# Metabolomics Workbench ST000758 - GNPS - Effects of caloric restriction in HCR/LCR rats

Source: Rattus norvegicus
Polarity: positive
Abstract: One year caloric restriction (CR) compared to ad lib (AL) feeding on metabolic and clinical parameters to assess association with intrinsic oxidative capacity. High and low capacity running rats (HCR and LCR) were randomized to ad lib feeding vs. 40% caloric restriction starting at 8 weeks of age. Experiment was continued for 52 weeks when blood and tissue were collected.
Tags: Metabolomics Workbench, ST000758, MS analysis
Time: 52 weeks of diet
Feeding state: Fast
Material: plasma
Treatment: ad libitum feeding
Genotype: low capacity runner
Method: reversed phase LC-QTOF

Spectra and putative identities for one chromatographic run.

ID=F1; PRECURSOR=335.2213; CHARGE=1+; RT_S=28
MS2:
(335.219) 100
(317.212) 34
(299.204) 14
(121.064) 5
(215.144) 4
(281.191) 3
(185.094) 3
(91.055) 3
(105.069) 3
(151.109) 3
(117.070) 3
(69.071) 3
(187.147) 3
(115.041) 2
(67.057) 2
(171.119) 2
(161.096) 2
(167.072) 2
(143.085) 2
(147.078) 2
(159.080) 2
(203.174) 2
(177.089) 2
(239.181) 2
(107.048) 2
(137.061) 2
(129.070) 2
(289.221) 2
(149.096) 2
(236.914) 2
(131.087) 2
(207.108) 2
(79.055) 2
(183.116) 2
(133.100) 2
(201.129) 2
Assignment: Fragment formulas: 317.212 C20H29O3+, 281.191 C20H25O+, 215.144 C15H19O+, 121.064 C8H9O+. The ion is C20H31O4+. Estimated probability 0.99.

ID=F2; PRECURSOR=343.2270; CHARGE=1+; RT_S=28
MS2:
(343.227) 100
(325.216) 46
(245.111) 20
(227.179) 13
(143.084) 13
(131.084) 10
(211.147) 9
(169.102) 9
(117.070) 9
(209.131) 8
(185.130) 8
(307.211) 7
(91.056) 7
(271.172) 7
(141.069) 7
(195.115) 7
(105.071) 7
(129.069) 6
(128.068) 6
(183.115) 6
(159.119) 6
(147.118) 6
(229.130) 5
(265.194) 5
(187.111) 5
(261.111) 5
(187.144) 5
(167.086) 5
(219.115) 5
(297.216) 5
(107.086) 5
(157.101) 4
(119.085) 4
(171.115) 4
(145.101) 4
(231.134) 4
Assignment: Fragments: 325.216 C22H29O2+, 227.179 C17H23+. The ion is C22H31O3+. Estimated probability 0.99.

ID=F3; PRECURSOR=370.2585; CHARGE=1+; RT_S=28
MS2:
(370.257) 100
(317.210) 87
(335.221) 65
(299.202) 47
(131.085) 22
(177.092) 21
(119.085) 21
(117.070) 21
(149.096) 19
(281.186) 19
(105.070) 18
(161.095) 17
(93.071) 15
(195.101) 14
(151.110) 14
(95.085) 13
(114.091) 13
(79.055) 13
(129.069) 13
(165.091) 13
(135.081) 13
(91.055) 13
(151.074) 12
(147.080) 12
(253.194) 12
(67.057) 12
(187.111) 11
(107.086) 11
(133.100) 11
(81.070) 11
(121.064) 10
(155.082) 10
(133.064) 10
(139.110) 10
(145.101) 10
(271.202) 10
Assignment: Fragment formulas: 335.221 C20H31O4+, 317.210 C20H29O3+, 299.202 C20H27O2+, 131.085 C10H11+. Ion C20H36NO5+, likely [M+NH4]+ of C20H32O5; structure open. Estimated probability 0.94.
Ranked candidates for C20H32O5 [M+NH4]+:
  Thromboxane A2, CCCCCC(O)C=CC1OC2CC(O2)C1CC=CCCCC(=O)O 0.47
  levuglandin E2, CCCCCC(O)C=CC(C=O)C(CC=CCCCC(=O)O)C(C)=O 0.06
  CCCCCC=CCC(O)C=CC1C(=O)CC(O)C1CCCC(=O)O 0.05
  other 0.42

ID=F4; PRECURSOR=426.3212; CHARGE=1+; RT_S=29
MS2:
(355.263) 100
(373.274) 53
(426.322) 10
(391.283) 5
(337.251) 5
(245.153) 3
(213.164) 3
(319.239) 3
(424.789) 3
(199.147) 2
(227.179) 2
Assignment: Fragment formulas: 391.283 C24H39O4+, 373.274 C24H37O3+, 355.263 C24H35O2+. C24H40O5, seen as [M+NH4]+. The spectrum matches cholic acid, CC(CCC(=O)O)C1CCC2C3C(O)CC4CC(O)CCC4(C)C3CC(O)C12C (MSI level 2). Compound class: Lipids and lipid-like molecules / Steroids and steroid derivatives.

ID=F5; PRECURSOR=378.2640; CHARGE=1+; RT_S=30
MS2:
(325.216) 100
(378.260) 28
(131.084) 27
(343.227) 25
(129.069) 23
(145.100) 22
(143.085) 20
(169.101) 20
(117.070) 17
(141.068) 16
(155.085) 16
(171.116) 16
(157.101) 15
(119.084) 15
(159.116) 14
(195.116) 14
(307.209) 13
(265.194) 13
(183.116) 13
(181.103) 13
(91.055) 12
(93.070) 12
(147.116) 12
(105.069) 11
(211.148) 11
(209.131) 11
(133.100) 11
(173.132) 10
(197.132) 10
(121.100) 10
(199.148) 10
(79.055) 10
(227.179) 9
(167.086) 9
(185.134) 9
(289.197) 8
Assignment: Peaks explained: 343.227 C22H31O3+, 325.216 C22H29O2+. C22H32O4, [M+NH4]+: Iloprost or an isomer (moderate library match). CC#CCC(C)C(O)C=CC1C(O)CC2CC(=CCCCC(=O)O)CC21. Compound class: Lipids and lipid-like molecules > Fatty Acyls.

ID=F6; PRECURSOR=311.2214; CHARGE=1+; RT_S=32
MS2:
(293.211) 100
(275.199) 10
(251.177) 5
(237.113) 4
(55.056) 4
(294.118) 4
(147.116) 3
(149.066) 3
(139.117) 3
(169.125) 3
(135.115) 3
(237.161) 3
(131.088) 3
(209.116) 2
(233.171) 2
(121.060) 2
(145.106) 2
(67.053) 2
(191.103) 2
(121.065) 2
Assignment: Ion C18H31O4+, likely [M+H]+ of C18H30O4; structure open. Estimated probability 0.91.

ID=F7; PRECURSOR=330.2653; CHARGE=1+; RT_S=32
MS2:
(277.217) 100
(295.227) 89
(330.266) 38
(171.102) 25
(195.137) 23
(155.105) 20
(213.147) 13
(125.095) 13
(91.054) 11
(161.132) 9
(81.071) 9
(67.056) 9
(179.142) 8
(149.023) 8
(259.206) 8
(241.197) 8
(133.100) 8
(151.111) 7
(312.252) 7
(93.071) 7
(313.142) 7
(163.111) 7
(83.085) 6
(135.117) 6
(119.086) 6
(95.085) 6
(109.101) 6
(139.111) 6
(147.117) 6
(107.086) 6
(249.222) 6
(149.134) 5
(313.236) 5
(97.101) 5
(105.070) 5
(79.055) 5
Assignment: Main product ions: 295.227 C18H31O3+, 277.217 C18H29O2+. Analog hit: FA 18:1;O3 | [M+NH4]+ | delta -18.0106 | -H2O. Ion formula C18H36NO4+. The scaffold is a hypothesis.

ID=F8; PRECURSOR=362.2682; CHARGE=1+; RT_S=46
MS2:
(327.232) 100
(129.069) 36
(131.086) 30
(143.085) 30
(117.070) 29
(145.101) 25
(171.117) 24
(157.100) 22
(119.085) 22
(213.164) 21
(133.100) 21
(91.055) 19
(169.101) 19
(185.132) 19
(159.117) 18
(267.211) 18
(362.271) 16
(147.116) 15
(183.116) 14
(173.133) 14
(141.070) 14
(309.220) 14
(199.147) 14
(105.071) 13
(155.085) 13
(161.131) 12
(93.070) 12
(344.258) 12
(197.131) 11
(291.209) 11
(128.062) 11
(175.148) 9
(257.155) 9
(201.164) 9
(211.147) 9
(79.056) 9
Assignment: Peaks explained: 327.232 C22H31O2+, 145.101 C11H13+, 143.085 C11H11+, 131.086 C10H11+, 129.069 C10H9+, 117.070 C9H9+. Tentative composition C22H36NO3+. Estimated probability 0.82.

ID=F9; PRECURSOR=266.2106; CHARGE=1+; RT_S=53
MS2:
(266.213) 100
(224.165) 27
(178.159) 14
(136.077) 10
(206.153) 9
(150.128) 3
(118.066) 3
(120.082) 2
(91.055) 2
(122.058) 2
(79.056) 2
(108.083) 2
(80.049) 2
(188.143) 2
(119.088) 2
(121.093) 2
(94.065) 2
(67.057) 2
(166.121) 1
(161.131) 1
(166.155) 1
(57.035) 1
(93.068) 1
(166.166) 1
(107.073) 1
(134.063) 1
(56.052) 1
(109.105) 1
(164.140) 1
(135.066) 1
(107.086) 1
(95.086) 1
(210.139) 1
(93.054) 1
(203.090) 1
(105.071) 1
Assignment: The ion is C16H28NO2+. Estimated probability 0.94.

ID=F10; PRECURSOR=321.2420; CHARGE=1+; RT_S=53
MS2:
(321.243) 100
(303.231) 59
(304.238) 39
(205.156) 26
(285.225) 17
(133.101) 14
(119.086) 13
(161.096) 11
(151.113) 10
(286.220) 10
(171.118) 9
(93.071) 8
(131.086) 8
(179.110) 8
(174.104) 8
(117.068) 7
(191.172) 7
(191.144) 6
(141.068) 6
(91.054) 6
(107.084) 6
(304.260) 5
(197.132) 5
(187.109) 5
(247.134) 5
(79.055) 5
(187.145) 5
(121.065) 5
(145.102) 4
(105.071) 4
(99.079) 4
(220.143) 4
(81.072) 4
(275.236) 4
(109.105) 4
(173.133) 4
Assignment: Peaks explained: 303.231 C20H31O2+, 171.118 C13H15+, 161.096 C11H13O+, 151.113 C10H15O+, 133.101 C10H13+, 119.086 C9H11+. The ion is C20H33O3+. Estimated probability 1.00.

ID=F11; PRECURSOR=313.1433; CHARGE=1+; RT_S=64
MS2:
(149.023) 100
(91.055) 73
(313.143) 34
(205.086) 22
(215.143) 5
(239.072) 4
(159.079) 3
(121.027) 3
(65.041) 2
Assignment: Assigned ions: 205.086 C12H13O3+, 149.023 C8H5O3+, 91.055 C7H7+. The ion is C19H21O4+. Class: Benzene and substituted derivatives. Estimated probability 1.00.

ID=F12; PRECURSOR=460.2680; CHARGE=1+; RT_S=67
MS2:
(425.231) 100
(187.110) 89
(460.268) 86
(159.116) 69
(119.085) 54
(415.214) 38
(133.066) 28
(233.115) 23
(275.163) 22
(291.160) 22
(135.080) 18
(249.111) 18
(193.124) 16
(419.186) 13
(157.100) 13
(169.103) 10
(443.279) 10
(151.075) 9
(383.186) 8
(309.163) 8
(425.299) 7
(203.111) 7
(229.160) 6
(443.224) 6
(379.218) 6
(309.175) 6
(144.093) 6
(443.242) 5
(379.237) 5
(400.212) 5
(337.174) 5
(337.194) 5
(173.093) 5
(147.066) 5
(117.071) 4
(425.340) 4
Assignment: Ion C26H38NO6+, likely [M+NH4]+ of C26H34O6; structure open. Estimated probability 0.91.

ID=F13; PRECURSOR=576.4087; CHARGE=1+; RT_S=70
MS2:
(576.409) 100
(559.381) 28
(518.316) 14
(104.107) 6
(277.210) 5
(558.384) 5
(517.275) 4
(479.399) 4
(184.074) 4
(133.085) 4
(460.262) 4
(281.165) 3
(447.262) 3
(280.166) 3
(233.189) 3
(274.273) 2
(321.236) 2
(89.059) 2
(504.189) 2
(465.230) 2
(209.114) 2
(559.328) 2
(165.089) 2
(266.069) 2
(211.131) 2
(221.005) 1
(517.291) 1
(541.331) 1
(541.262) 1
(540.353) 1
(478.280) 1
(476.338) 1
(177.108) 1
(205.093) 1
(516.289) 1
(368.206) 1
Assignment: Fragments: 559.381 C30H55O9+, 447.262 C22H39O9+. The ion is C30H58NO9+. Class: Benzene and substituted derivatives. Estimated probability 0.97.

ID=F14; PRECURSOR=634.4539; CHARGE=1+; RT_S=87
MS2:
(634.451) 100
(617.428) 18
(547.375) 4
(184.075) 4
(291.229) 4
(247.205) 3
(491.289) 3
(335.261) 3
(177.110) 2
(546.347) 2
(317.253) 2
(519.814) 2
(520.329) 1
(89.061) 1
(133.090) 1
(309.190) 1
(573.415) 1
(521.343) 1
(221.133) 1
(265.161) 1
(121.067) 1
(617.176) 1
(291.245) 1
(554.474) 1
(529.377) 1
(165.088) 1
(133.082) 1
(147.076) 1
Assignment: Assigned ions: 617.428 C33H61O10+, 184.075 C12H10NO+. The ion is C33H64NO10+. Class: Phenol ethers. Estimated probability 1.00.

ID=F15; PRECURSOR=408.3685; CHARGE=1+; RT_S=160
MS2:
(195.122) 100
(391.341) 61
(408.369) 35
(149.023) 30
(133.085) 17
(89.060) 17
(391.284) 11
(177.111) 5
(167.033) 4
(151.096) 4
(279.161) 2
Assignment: Fragments: 391.341 C22H47O5+, 195.122 C8H19O5+. Ion C22H50NO5+, likely [M+NH4]+ of C22H46O5; structure open. Class: Organooxygen compounds. Estimated probability 0.96.
Ranked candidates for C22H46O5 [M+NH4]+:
  2-[2-[2-(2-tetradecoxyethoxy)ethoxy]ethoxy]ethanol, CCCCCCCCCCCCCCOCCOCCOCCOCCO 0.50
  other 0.50

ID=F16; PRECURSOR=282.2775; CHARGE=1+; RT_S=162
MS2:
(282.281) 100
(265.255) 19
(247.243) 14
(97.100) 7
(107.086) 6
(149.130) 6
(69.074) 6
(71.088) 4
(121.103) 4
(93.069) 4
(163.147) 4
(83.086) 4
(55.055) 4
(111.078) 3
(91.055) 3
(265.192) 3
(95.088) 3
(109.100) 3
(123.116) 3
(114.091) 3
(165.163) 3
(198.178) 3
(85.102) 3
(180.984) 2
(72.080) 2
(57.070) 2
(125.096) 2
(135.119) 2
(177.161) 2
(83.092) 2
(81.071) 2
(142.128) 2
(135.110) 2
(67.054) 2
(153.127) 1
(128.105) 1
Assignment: Fragment formulas: 265.255 C18H33O+, 247.243 C18H31+, 107.086 C8H11+, 97.100 C7H13+. [M+H]+ of FA 18:1 amide, C18H35NO. Estimated probability 0.90.

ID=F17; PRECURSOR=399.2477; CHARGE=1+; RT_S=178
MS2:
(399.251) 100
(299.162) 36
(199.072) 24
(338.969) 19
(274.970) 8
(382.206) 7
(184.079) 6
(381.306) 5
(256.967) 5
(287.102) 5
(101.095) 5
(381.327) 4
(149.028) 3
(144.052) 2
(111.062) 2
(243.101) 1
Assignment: Peaks explained: 299.162 C12H28O6P+, 199.072 C6H16O5P+. Tri(butoxyethyl)phosphate, CCCCOCCOP(=O)(OCCOCCCC)OCCOCCCC or a close isomer (C18H39O7P, [M+H]+). Class: Organic phosphoric acids and derivatives. Estimated probability 0.91.
Ranked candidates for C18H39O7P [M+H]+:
  Tri(butoxyethyl)phosphate, CCCCOCCOP(=O)(OCCOCCCC)OCCOCCCC 0.46
  other 0.54

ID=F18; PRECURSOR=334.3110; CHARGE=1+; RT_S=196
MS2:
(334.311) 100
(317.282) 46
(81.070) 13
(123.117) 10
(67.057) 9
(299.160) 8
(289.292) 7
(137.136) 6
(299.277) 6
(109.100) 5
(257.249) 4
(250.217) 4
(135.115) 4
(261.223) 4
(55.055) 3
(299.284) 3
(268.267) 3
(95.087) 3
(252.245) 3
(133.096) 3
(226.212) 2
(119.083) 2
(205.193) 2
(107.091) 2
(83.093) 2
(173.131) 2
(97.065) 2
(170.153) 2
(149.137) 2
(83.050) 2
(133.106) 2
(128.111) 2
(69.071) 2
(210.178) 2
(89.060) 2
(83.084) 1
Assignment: Peaks explained: 317.282 C22H37O+, 81.070 C6H9+. The ion is C22H40NO+. Estimated probability 0.95.
